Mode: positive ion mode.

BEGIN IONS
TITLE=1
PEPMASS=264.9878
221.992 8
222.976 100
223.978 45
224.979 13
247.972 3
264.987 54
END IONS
Unknown. It comes off at 5127 s.

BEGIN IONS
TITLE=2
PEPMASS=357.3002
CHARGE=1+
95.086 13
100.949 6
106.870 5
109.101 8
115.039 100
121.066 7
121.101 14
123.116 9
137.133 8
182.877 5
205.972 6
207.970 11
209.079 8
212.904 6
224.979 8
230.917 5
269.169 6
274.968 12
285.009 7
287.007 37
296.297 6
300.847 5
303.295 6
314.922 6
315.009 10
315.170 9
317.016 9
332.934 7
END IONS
Assigned ions: 123.116 C9H15+, 121.101 C9H13+, 115.039 C5H7O3+, 95.086 C7H11+. The ion is C21H41O4+. Likely class: Fatty Acyls. (p = 0.95). It comes off at 5144 s.

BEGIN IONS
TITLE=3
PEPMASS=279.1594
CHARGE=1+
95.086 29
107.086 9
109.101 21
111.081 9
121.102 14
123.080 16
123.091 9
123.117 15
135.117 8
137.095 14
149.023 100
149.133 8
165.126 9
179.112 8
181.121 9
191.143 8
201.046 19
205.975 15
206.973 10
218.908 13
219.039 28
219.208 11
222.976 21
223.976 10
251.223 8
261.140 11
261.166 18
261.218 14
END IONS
Fragments: 149.023 C8H5O3+, 95.086 C7H11+. The ion is C16H23O4+. Likely class: Benzene and substituted derivatives. (p = 0.99). It comes off at 5145 s.
Possible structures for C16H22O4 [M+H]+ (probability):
- Dibutyl phthalate, CCCCOC(=O)c1ccccc1C(=O)OCCCC: 0.10
- Octyl hydrogen phthalate, CCCCCCCCOC(=O)c1ccccc1C(=O)O: 0.03
- none of these: 0.87

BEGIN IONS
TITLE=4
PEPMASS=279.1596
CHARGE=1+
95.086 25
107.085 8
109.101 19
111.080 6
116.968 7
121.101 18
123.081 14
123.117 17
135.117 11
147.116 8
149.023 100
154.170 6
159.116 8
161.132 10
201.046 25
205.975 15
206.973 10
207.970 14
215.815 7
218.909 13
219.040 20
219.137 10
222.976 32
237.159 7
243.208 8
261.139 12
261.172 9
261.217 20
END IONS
The ion is C16H23O4+. Likely class: Benzene and substituted derivatives. (p = 0.98). It comes off at 5206 s.
Possible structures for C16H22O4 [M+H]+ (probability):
- Dibutyl phthalate, CCCCOC(=O)c1ccccc1C(=O)OCCCC: 0.10
- Octyl hydrogen phthalate, CCCCCCCCOC(=O)c1ccccc1C(=O)O: 0.03
- Diisobutyl phthalate, CC(C)COC(=O)c1ccccc1C(=O)OCC(C)C: 0.03
- none of these: 0.84

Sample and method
Sample origin: Homo sapiens
Instrument: LTQ Orbitrap Velos
Preparation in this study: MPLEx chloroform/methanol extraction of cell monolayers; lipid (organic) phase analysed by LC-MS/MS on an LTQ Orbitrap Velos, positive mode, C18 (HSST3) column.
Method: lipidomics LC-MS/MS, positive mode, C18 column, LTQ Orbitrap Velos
Strain: Calu-3
Material: cultured lung cells, lipid extract
Extract: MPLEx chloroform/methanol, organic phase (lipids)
Time: 24 h
Treatment: mock infection
Data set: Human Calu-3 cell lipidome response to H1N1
Keywords: omics, lipidomics, H7N9
